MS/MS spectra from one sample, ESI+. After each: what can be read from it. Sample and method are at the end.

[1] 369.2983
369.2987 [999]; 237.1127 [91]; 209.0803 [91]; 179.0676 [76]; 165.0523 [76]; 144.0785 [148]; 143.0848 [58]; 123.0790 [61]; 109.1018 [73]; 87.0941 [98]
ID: No annotation. RT 8.6 min.

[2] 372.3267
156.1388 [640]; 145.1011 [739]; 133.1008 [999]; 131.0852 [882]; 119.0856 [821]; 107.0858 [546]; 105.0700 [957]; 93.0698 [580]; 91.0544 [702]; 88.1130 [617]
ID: *NCCCCC with * = one 20:5 acyl chain, C25H41NO, [M+H]+ (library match). RT 8.8 min.
Annotated peaks: 88.1130: C5H14N+; 91.0544: C7H7+; 93.0698: C7H9+; 105.0700: C8H9+; 107.0858: C8H11+; 119.0856: C9H11+; 131.0852: C10H11+; 133.1008: C10H13+; 145.1011: C11H13+; 156.1388: C9H18NO+

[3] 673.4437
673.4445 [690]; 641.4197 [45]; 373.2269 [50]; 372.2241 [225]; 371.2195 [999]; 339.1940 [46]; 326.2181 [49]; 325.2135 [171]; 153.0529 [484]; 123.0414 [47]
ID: Not annotated. RT 9.7 min.

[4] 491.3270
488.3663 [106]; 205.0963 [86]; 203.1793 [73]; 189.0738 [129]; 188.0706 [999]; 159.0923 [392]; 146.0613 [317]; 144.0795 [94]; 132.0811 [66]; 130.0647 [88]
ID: Ion C31H43N2O3+, likely [M+H]+ of C31H42N2O3; structure open. Likely class: Carboxylic acids and derivatives. RT 8.3 min.
Annotated peaks: 130.0647: C9H8N+; 132.0811: C9H10N+; 146.0613: C9H8NO+; 159.0923: C10H11N2+; 188.0706: C11H10NO2+; 203.1793: C15H23+

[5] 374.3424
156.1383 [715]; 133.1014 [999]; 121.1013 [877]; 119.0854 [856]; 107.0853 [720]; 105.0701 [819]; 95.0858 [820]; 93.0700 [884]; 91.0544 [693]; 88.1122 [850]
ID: Ion C25H44NO+, likely [M+H]+ of C25H43NO; structure open. Likely class: Fatty Acyls. RT 9.2 min.
Candidates for C25H43NO [M+H]+, with the chance of each: CCCCC=CCC=CCC=CCC=CCCCCC(=O)NCCCCC (in silico) (17%); not listed (83%)
Annotated peaks: 88.1122: C5H14N+; 91.0544: C7H7+; 93.0700: C7H9+; 95.0858: C7H11+; 105.0701: C8H9+; 107.0853: C8H11+; 119.0854: C9H11+; 121.1013: C9H13+; 133.1014: C10H13+; 156.1383: C9H18NO+

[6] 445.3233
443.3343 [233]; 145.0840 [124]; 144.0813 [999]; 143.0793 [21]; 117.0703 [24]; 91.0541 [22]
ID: Ion C30H41N2O+, likely [M+H]+ of C30H40N2O; structure open. Likely class: Indoles and derivatives. RT 8.7 min.
Annotated peaks: 144.0813: C10H10N+

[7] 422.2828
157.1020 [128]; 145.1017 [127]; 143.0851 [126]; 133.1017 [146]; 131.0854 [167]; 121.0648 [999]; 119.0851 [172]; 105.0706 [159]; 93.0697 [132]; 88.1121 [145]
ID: Composition C26H36N3O2+; not identified further. Likely class: Carboxylic acids and derivatives. RT 8.3 min.
Annotated peaks: 88.1121: C5H14N+; 93.0697: C7H9+; 105.0706: C8H9+; 119.0851: C9H11+; 121.0648: C8H9O+; 131.0854: C10H11+; 133.1017: C10H13+; 143.0851: C11H11+; 145.1017: C11H13+; 157.1020: C12H13+

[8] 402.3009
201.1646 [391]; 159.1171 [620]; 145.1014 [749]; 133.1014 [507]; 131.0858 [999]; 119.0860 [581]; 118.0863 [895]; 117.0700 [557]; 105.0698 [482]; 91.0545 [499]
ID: C25H39NO3, seen as [M+H]+: FA 20:5 amide of valine. (N-acyl amide). RT 8.0 min.
Annotated peaks: 91.0545: C7H7+; 105.0698: C8H9+; 117.0700: C9H9+; 118.0863: C5H12NO2+; 119.0860: C9H11+; 131.0858: C10H11+; 133.1014: C10H13+; 145.1014: C11H13+; 159.1171: C12H15+; 201.1646: C15H21+

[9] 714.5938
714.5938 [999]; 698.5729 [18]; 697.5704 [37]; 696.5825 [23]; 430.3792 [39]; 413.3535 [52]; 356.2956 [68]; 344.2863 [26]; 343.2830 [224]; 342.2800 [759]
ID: Not annotated. RT 8.3 min.

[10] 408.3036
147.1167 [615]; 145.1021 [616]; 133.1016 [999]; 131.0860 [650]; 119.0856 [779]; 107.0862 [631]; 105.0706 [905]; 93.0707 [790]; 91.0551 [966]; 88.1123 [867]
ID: Level 4: C26H38N3O+. RT 8.9 min.
Annotated peaks: 88.1123: C5H14N+; 91.0551: C7H7+; 93.0707: C7H9+; 105.0706: C8H9+; 107.0862: C8H11+; 119.0856: C9H11+; 131.0860: C10H11+; 133.1016: C10H13+; 145.1021: C11H13+; 147.1167: C11H15+

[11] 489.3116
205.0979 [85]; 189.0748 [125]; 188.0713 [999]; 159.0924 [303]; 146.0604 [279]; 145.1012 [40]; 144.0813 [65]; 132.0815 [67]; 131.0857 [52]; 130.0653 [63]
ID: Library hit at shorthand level: FA 20:5 amide of tryptophan | C31H40N2O3 | [M+H]+. (N-acyl amide). RT 8.0 min.
Annotated peaks: 130.0653: C9H8N+; 131.0857: C10H11+; 132.0815: C9H10N+; 144.0813: C10H10N+; 145.1012: C11H13+; 146.0604: C9H8NO+; 159.0924: C10H11N2+; 188.0713: C11H10NO2+; 205.0979: C11H13N2O2+

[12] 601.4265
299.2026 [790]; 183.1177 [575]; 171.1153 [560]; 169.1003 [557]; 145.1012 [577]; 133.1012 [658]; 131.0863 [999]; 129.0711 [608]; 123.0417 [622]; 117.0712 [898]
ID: Composition C40H57O4+; not identified further. Likely class: Prenol lipids. RT 9.9 min.
Candidates for C40H56O4 [M+H]+, with the chance of each: luteoxanthin, CC(C=CC=C(C)C=CC12OC1(C)CC(O)CC2(C)C)=CC=CC=C(C)C=CC=C(C)C1C=C2C(C)(C)CC(O)CC2(C)O1 (15%); not listed (85%)
Annotated peaks: 129.0711: C10H9+; 131.0863: C10H11+; 133.1012: C10H13+; 145.1012: C11H13+; 183.1177: C14H15+; 299.2026: C20H27O2+

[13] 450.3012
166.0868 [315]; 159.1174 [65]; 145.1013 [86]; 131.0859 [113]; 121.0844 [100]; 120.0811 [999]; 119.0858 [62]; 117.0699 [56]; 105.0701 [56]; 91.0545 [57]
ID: Lipid FA 20:5 amide of phenylalanine (C29H39NO3, [M+H]+), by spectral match. Class: N-acyl amide. RT 8.2 min.
Annotated peaks: 91.0545: C7H7+; 105.0701: C8H9+; 117.0699: C9H9+; 119.0858: C9H11+; 120.0811: C8H10N+; 131.0859: C10H11+; 145.1013: C11H13+; 159.1174: C12H15+; 166.0868: C9H12NO2+

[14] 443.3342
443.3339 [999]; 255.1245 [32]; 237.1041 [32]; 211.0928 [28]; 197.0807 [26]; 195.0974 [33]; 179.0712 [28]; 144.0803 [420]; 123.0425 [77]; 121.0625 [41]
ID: Not annotated. RT 9.5 min.

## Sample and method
Instrument: maXis
Run type: standard
Method: LC-MS/MS positive mode, maXis Q-ToF
Material: synthetic N-acyl amide mixture from C20:5 fatty acid
Data set: Synthetic mixtures of acyl amides
Keywords: acyl amides, lipid
